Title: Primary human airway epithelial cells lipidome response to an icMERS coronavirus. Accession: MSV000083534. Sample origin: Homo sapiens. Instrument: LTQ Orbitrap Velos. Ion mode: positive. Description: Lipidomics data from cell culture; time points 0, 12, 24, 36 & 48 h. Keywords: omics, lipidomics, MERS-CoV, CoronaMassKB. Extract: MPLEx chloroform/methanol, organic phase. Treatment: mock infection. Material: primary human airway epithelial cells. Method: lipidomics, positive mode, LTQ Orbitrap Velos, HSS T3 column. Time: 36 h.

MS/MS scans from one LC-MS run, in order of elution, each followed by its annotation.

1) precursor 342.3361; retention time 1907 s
* 342.3363 -> 999 C21H44NO2+ (precursor)
* 325.9845 -> 33
* 324.3253 -> 200 C21H42NO+ loss of H2O
* 312.3263 -> 69 C20H42NO+ loss of CH2O
* 311.2929 -> 54 C20H39O2+ loss of CH5N
* 296.3325 -> 28
* 229.2345 -> 23
* 180.8939 -> 56
* 156.1203 -> 24
* 155.1171 -> 61
* 128.9530 -> 25
* 118.0859 -> 43 C5H12NO2+
* 111.1169 -> 48 C8H15+
* 97.1009 -> 33 C7H13+
Ion formula C21H44NO2+; adduct and structure open.

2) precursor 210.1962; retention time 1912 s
* 210.1950 -> 231 C12H24N3+ (precursor)
* 193.1694 -> 97 C12H21N2+ loss of NH3
* 192.1376 -> 47
* 164.1062 -> 76
* 153.1382 -> 999 C9H17N2+ loss of C3H7N
* 149.1195 -> 58
* 148.1115 -> 62
* 138.1273 -> 325 C9H16N+ loss of C3H8N2
* 113.1070 -> 108 C6H13N2+ loss of C6H11N
* 98.0962 -> 176 C6H12N+
* 96.0808 -> 42 C6H10N+
C12H24N3+; most likely C12H23N3 as [M+H]+. No structure assigned.

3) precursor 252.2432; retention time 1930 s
* 252.2431 -> 228 C15H30N3+ (precursor)
* 195.1850 -> 200 C12H23N2+ loss of C3H7N
* 180.1742 -> 126 C12H22N+ loss of C3H8N2
* 155.1539 -> 74 C9H19N2+ loss of C6H11N
* 153.1383 -> 476 C9H17N2+ loss of C6H13N
* 140.1430 -> 999 C9H18N+
* 138.1274 -> 109 C9H16N+
* 98.0963 -> 66 C6H12N+
C15H30N3+; most likely C15H29N3 as [M+H]+. No structure assigned.

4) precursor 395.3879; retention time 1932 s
* 339.2287 -> 96
* 193.1946 -> 103 C14H25+
* 191.1789 -> 215 C14H23+
* 165.1633 -> 200 C12H21+
* 151.1477 -> 557 C11H19+
* 149.1320 -> 221 C11H17+
* 137.1321 -> 483 C10H17+
* 127.1113 -> 171 C8H15O+
* 125.1322 -> 269 C9H17+
* 123.1165 -> 711 C9H15+
* 111.1166 -> 618 C8H15+
* 109.1009 -> 999 C8H13+
* 97.1010 -> 567 C7H13+
* 95.0853 -> 418 C7H11+
C26H51O2+; most likely C26H50O2 as [M+H]+. No structure assigned.

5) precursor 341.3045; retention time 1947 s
* 341.3041 -> 999 C21H41O3+ (precursor)
* 285.2782 -> 108 C18H37O2+ loss of C3H4O
* 267.2676 -> 31 C18H35O+ loss of C3H6O2
* 249.2572 -> 11 C18H33+ loss of C3H8O3
* 151.1478 -> 8 C11H19+
* 137.1322 -> 21 C10H17+
* 125.1322 -> 7 C9H17+
* 123.1166 -> 46 C9H15+
* 117.0907 -> 6 C6H13O2+
* 111.1167 -> 31 C8H15+
* 109.1010 -> 77 C8H13+
* 103.0752 -> 14 C5H11O2+
* 97.1010 -> 58 C7H13+
* 95.0854 -> 106 C7H11+
Ion formula C21H41O3+; adduct and structure open.

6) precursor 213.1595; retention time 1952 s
* 213.1590 -> 803 C11H21N2O2+ (precursor)
* 196.1688 -> 44
* 153.1383 -> 999 C9H17N2+ loss of C2H4O2
* 138.1273 -> 242 C9H16N+ loss of C2H5NO2
* 112.1118 -> 428 C7H14N+
* 98.0963 -> 522 C6H12N+
* 96.0807 -> 73 C6H10N+
C11H21N2O2+; most likely C11H20N2O2 as [M+H]+. No structure assigned.

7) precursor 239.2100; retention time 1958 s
* 239.2112 -> 999 C14H27N2O+ (precursor)
* 222.1847 -> 152 C14H24NO+ loss of NH3
* 221.2008 -> 101 C14H25N2+ loss of H2O
* 196.1691 -> 125 C12H22NO+ loss of C2H5N
* 182.1535 -> 386 C11H20NO+ loss of C3H7N
* 178.1586 -> 29 C12H20N+ loss of C2H7NO
* 164.1431 -> 72 C11H18N+ loss of C3H9NO
* 139.1114 -> 59 C9H15O+
* 138.1274 -> 66 C9H16N+
* 127.1307 -> 17
* 126.1274 -> 16 C8H16N+
* 125.0958 -> 42 C8H13O+
* 124.1118 -> 87 C8H14N+
* 98.0963 -> 45 C6H12N+
Ion formula C14H27N2O+; adduct and structure open.

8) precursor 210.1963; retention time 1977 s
* 210.1952 -> 211 C12H24N3+ (precursor)
* 193.1694 -> 106 C12H21N2+ loss of NH3
* 192.1380 -> 58
* 164.1066 -> 63
* 153.1383 -> 999 C9H17N2+ loss of C3H7N
* 149.1193 -> 66
* 148.1117 -> 70
* 138.1274 -> 330 C9H16N+ loss of C3H8N2
* 113.1071 -> 98 C6H13N2+ loss of C6H11N
* 98.0962 -> 157 C6H12N+
* 96.0805 -> 48 C6H10N+
C12H24N3+; most likely C12H23N3 as [M+H]+. No structure assigned.

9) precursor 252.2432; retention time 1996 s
* 252.2434 -> 220 C15H30N3+ (precursor)
* 195.1851 -> 207 C12H23N2+ loss of C3H7N
* 180.1742 -> 137 C12H22N+ loss of C3H8N2
* 155.1540 -> 66 C9H19N2+ loss of C6H11N
* 153.1384 -> 463 C9H17N2+ loss of C6H13N
* 140.1430 -> 999 C9H18N+
* 138.1274 -> 117 C9H16N+
* 98.0963 -> 75 C6H12N+
C15H30N3+; most likely C15H29N3 as [M+H]+. No structure assigned.

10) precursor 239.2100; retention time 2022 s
* 239.2112 -> 999 C14H27N2O+ (precursor)
* 222.1846 -> 148 C14H24NO+ loss of NH3
* 221.2007 -> 90 C14H25N2+ loss of H2O
* 196.1691 -> 124 C12H22NO+ loss of C2H5N
* 182.1535 -> 358 C11H20NO+ loss of C3H7N
* 178.1586 -> 27 C12H20N+ loss of C2H7NO
* 164.1431 -> 70 C11H18N+ loss of C3H9NO
* 139.1114 -> 61 C9H15O+
* 138.1274 -> 64 C9H16N+
* 127.1307 -> 19
* 126.1275 -> 17 C8H16N+
* 125.0958 -> 40 C8H13O+
* 124.1118 -> 79 C8H14N+
* 98.0963 -> 46 C6H12N+
Ion formula C14H27N2O+; adduct and structure open.

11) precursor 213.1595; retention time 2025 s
* 213.1589 -> 764 C11H21N2O2+ (precursor)
* 196.1689 -> 42
* 153.1382 -> 999 C9H17N2+ loss of C2H4O2
* 138.1273 -> 231 C9H16N+ loss of C2H5NO2
* 112.1118 -> 389 C7H14N+
* 98.0962 -> 495 C6H12N+
* 96.0806 -> 60 C6H10N+
C11H21N2O2+; most likely C11H20N2O2 as [M+H]+. No structure assigned.

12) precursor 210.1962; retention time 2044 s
* 210.1954 -> 215 C12H24N3+ (precursor)
* 193.1693 -> 100 C12H21N2+ loss of NH3
* 192.1377 -> 66
* 164.1065 -> 73
* 153.1383 -> 999 C9H17N2+ loss of C3H7N
* 150.1273 -> 44 C10H16N+ loss of C2H8N2
* 149.1192 -> 55
* 148.1115 -> 67
* 138.1273 -> 308 C9H16N+ loss of C3H8N2
* 113.1071 -> 100 C6H13N2+ loss of C6H11N
* 98.0962 -> 152 C6H12N+
C12H24N3+; most likely C12H23N3 as [M+H]+. No structure assigned.

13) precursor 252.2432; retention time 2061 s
* 252.2433 -> 223 C15H30N3+ (precursor)
* 195.1851 -> 208 C12H23N2+ loss of C3H7N
* 180.1743 -> 142 C12H22N+ loss of C3H8N2
* 155.1539 -> 70 C9H19N2+ loss of C6H11N
* 153.1384 -> 479 C9H17N2+ loss of C6H13N
* 140.1430 -> 999 C9H18N+
* 138.1274 -> 103 C9H16N+
* 98.0963 -> 74 C6H12N+
C15H30N3+; most likely C15H29N3 as [M+H]+. No structure assigned.

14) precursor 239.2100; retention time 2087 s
* 239.2114 -> 999 C14H27N2O+ (precursor)
* 222.1848 -> 142 C14H24NO+ loss of NH3
* 221.2009 -> 95 C14H25N2+ loss of H2O
* 196.1692 -> 120 C12H22NO+ loss of C2H5N
* 182.1537 -> 370 C11H20NO+ loss of C3H7N
* 178.1587 -> 26 C12H20N+ loss of C2H7NO
* 164.1432 -> 65 C11H18N+ loss of C3H9NO
* 139.1115 -> 57 C9H15O+
* 138.1275 -> 59 C9H16N+
* 127.1309 -> 19
* 126.1276 -> 16 C8H16N+
* 125.0959 -> 42 C8H13O+
* 124.1119 -> 75 C8H14N+
* 98.0963 -> 48 C6H12N+
Ion formula C14H27N2O+; adduct and structure open.

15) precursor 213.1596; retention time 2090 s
* 213.1590 -> 769 C11H21N2O2+ (precursor)
* 153.1383 -> 999 C9H17N2+ loss of C2H4O2
* 138.1274 -> 230 C9H16N+ loss of C2H5NO2
* 112.1119 -> 407 C7H14N+
* 98.0963 -> 480 C6H12N+
* 96.0806 -> 65 C6H10N+
C11H21N2O2+; most likely C11H20N2O2 as [M+H]+. No structure assigned.

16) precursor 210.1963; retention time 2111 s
* 210.1950 -> 203 C12H24N3+ (precursor)
* 193.1695 -> 103 C12H21N2+ loss of NH3
* 192.1379 -> 67
* 164.1067 -> 78
* 153.1384 -> 999 C9H17N2+ loss of C3H7N
* 149.1196 -> 54
* 148.1120 -> 69
* 138.1274 -> 314 C9H16N+ loss of C3H8N2
* 113.1072 -> 85 C6H13N2+ loss of C6H11N
* 98.0963 -> 164 C6H12N+
C12H24N3+; most likely C12H23N3 as [M+H]+. No structure assigned.

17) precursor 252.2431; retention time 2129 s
* 252.2431 -> 213 C15H30N3+ (precursor)
* 195.1850 -> 207 C12H23N2+ loss of C3H7N
* 180.1742 -> 146 C12H22N+ loss of C3H8N2
* 155.1540 -> 68 C9H19N2+ loss of C6H11N
* 153.1383 -> 477 C9H17N2+ loss of C6H13N
* 140.1430 -> 999 C9H18N+
* 138.1273 -> 105 C9H16N+
* 98.0962 -> 72 C6H12N+
C15H30N3+; most likely C15H29N3 as [M+H]+. No structure assigned.

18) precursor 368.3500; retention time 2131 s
* 368.3515 -> 999 C23H46NO2+ (precursor)
* 350.3366 -> 12
* 350.3113 -> 11
* 340.3566 -> 48 C22H46NO+ loss of CO
* 326.3401 -> 10 C21H44NO+ loss of C2H2O
* 310.3097 -> 53 C20H40NO+ loss of C3H6O
* 298.3096 -> 153 C19H40NO+ loss of C4H6O
* 282.3146 -> 65 C19H40N+ loss of C4H6O2
* 206.9758 -> 7
* 164.9204 -> 8
* 132.1378 -> 17 C7H18NO+
* 128.9528 -> 7
Ion formula C23H46NO2+; adduct and structure open.

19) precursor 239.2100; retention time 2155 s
* 239.2114 -> 999 C14H27N2O+ (precursor)
* 222.1848 -> 149 C14H24NO+ loss of NH3
* 221.2009 -> 94 C14H25N2+ loss of H2O
* 196.1692 -> 123 C12H22NO+ loss of C2H5N
* 182.1537 -> 368 C11H20NO+ loss of C3H7N
* 178.1586 -> 29 C12H20N+ loss of C2H7NO
* 164.1432 -> 73 C11H18N+ loss of C3H9NO
* 139.1115 -> 60 C9H15O+
* 138.1275 -> 63 C9H16N+
* 127.1307 -> 21
* 126.1276 -> 18 C8H16N+
* 125.0959 -> 44 C8H13O+
* 124.1119 -> 79 C8H14N+
* 98.0963 -> 46 C6H12N+
Ion formula C14H27N2O+; adduct and structure open.

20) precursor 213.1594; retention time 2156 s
* 213.1589 -> 802 C11H21N2O2+ (precursor)
* 153.1382 -> 999 C9H17N2+ loss of C2H4O2
* 138.1273 -> 229 C9H16N+ loss of C2H5NO2
* 112.1118 -> 408 C7H14N+
* 98.0962 -> 542 C6H12N+
* 96.0806 -> 65 C6H10N+
C11H21N2O2+; most likely C11H20N2O2 as [M+H]+. No structure assigned.

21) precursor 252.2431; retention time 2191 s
* 252.2433 -> 226 C15H30N3+ (precursor)
* 195.1852 -> 212 C12H23N2+ loss of C3H7N
* 180.1743 -> 132 C12H22N+ loss of C3H8N2
* 155.1540 -> 63 C9H19N2+ loss of C6H11N
* 153.1384 -> 460 C9H17N2+ loss of C6H13N
* 140.1431 -> 999 C9H18N+
* 138.1275 -> 103 C9H16N+
* 98.0963 -> 73 C6H12N+
C15H30N3+; most likely C15H29N3 as [M+H]+. No structure assigned.

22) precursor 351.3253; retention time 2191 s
* 351.3245 -> 547 C23H43O2+ (precursor)
* 333.3145 -> 452 C23H41O+ loss of H2O
* 183.1375 -> 496 C11H19O2+
* 179.1790 -> 315 C13H23+
* 179.1427 -> 228 C12H19O+
* 165.1634 -> 271 C12H21+
* 165.1268 -> 254 C11H17O+
* 151.1478 -> 478 C11H19+
* 137.1321 -> 999 C10H17+
* 123.1165 -> 889 C9H15+
* 111.1167 -> 347 C8H15+
* 109.1010 -> 888 C8H13+
* 97.1010 -> 358 C7H13+
* 95.0854 -> 713 C7H11+
Ion formula C23H43O2+; adduct and structure open.

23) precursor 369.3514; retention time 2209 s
* 369.3522 -> 999 C27H45+ (precursor)
* 327.0772 -> 49
* 259.2417 -> 55 C19H31+
* 243.2104 -> 65 C18H27+
* 233.2258 -> 51 C17H29+
* 215.1787 -> 54 C16H23+
* 189.1633 -> 57 C14H21+
* 175.1478 -> 65 C13H19+
* 161.1320 -> 129 C12H17+
* 149.1321 -> 60 C11H17+
* 147.1166 -> 138 C11H15+
* 135.1165 -> 129 C10H15+
* 109.1010 -> 86 C8H13+
* 95.0854 -> 57 C7H11+
Ion formula C27H45+; adduct and structure open.

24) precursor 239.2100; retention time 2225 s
* 239.2112 -> 999 C14H27N2O+ (precursor)
* 222.1847 -> 152 C14H24NO+ loss of NH3
* 221.2008 -> 98 C14H25N2+ loss of H2O
* 196.1691 -> 127 C12H22NO+ loss of C2H5N
* 182.1535 -> 368 C11H20NO+ loss of C3H7N
* 178.1586 -> 31 C12H20N+ loss of C2H7NO
* 164.1431 -> 73 C11H18N+ loss of C3H9NO
* 139.1114 -> 60 C9H15O+
* 138.1274 -> 66 C9H16N+
* 127.1307 -> 19
* 126.1273 -> 16 C8H16N+
* 125.0958 -> 43 C8H13O+
* 124.1118 -> 83 C8H14N+
* 98.0963 -> 45 C6H12N+
Ion formula C14H27N2O+; adduct and structure open.

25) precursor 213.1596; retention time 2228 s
* 213.1591 -> 778 C11H21N2O2+ (precursor)
* 196.1693 -> 41
* 153.1383 -> 999 C9H17N2+ loss of C2H4O2
* 138.1274 -> 226 C9H16N+ loss of C2H5NO2
* 112.1119 -> 395 C7H14N+
* 98.0963 -> 481 C6H12N+
* 96.0807 -> 67 C6H10N+
C11H21N2O2+; most likely C11H20N2O2 as [M+H]+. No structure assigned.

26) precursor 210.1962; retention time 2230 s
* 210.1951 -> 188 C12H24N3+ (precursor)
* 193.1694 -> 103 C12H21N2+ loss of NH3
* 192.1378 -> 49
* 164.1064 -> 70
* 153.1382 -> 999 C9H17N2+ loss of C3H7N
* 149.1195 -> 52
* 148.1116 -> 61
* 138.1273 -> 297 C9H16N+ loss of C3H8N2
* 113.1071 -> 106 C6H13N2+ loss of C6H11N
* 98.0962 -> 140 C6H12N+
* 96.0805 -> 46 C6H10N+
C12H24N3+; most likely C12H23N3 as [M+H]+. No structure assigned.

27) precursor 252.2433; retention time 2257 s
* 252.2434 -> 225 C15H30N3+ (precursor)
* 195.1852 -> 202 C12H23N2+ loss of C3H7N
* 180.1743 -> 123 C12H22N+ loss of C3H8N2
* 155.1540 -> 70 C9H19N2+ loss of C6H11N
* 153.1384 -> 470 C9H17N2+ loss of C6H13N
* 140.1431 -> 999 C9H18N+
* 138.1275 -> 112 C9H16N+
* 98.0963 -> 66 C6H12N+
C15H30N3+; most likely C15H29N3 as [M+H]+. No structure assigned.

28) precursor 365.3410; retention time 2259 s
* 165.1635 -> 219 C12H21+
* 151.1478 -> 440 C11H19+
* 151.1111 -> 197 C10H15O+
* 141.0905 -> 186 C8H13O2+
* 137.1321 -> 574 C10H17+
* 137.0957 -> 323 C9H13O+
* 127.0750 -> 221 C7H11O2+
* 123.1165 -> 759 C9H15+
* 123.0803 -> 277 C8H11O+
* 113.0594 -> 999 C6H9O2+
* 109.1009 -> 873 C8H13+
* 109.0646 -> 175 C7H9O+
* 97.1009 -> 314 C7H13+
* 95.0854 -> 591 C7H11+
Ion formula C24H45O2+; adduct and structure open.

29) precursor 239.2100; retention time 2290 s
* 239.2117 -> 999 C14H27N2O+ (precursor)
* 222.1850 -> 146 C14H24NO+ loss of NH3
* 221.2011 -> 93 C14H25N2+ loss of H2O
* 196.1694 -> 123 C12H22NO+ loss of C2H5N
* 182.1538 -> 359 C11H20NO+ loss of C3H7N
* 178.1589 -> 26 C12H20N+ loss of C2H7NO
* 164.1433 -> 66 C11H18N+ loss of C3H9NO
* 139.1116 -> 56 C9H15O+
* 138.1276 -> 62 C9H16N+
* 127.1309 -> 18
* 126.1277 -> 17 C8H16N+
* 125.0961 -> 45 C8H13O+
* 124.1120 -> 79 C8H14N+
* 98.0965 -> 48 C6H12N+
Ion formula C14H27N2O+; adduct and structure open.

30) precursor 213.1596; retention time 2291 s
* 213.1592 -> 747 C11H21N2O2+ (precursor)
* 153.1385 -> 999 C9H17N2+ loss of C2H4O2
* 138.1275 -> 230 C9H16N+ loss of C2H5NO2
* 112.1120 -> 391 C7H14N+
* 98.0964 -> 492 C6H12N+
* 96.0807 -> 68 C6H10N+
C11H21N2O2+; most likely C11H20N2O2 as [M+H]+. No structure assigned.

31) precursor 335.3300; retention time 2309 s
* 335.3308 -> 999 C23H43O+ (precursor)
* 317.3191 -> 83 C23H41+ loss of H2O
* 191.1789 -> 94 C14H23+
* 167.1425 -> 122 C11H19O+
* 149.1323 -> 65 C11H17+
* 137.1320 -> 49 C10H17+
* 125.0955 -> 64 C8H13O+
* 123.1165 -> 144 C9H15+
* 121.1007 -> 55 C9H13+
* 111.1165 -> 63 C8H15+
* 109.1010 -> 124 C8H13+
* 97.1011 -> 72 C7H13+
* 97.0645 -> 42 C6H9O+
* 95.0852 -> 79 C7H11+
Ion formula C23H43O+; adduct and structure open.

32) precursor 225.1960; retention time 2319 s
* 225.1957 -> 999 C13H25N2O+ (precursor)
* 208.1690 -> 270 C13H22NO+ loss of NH3
* 207.1852 -> 199 C13H23N2+ loss of H2O
* 183.1126 -> 44
* 182.1536 -> 684 C11H20NO+ loss of C2H5N
* 168.1380 -> 477 C10H18NO+ loss of C3H7N
* 166.9570 -> 172
* 165.1276 -> 81 C11H17O+ loss of C2H8N2
* 164.1431 -> 156 C11H18N+ loss of C2H7NO
* 150.1275 -> 57 C10H16N+ loss of C3H9NO
* 139.1115 -> 139 C9H15O+ loss of C4H10N2
* 138.1275 -> 51 C9H16N+ loss of C4H9NO
* 125.0959 -> 449 C8H13O+
* 124.1118 -> 250 C8H14N+
C13H25N2O+; most likely C13H24N2O as [M+H]+. No structure assigned.

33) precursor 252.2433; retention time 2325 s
* 252.2432 -> 217 C15H30N3+ (precursor)
* 195.1850 -> 217 C12H23N2+ loss of C3H7N
* 180.1741 -> 134 C12H22N+ loss of C3H8N2
* 155.1539 -> 72 C9H19N2+ loss of C6H11N
* 153.1383 -> 475 C9H17N2+ loss of C6H13N
* 140.1430 -> 999 C9H18N+
* 138.1274 -> 107 C9H16N+
* 98.0963 -> 65 C6H12N+
C15H30N3+; most likely C15H29N3 as [M+H]+. No structure assigned.
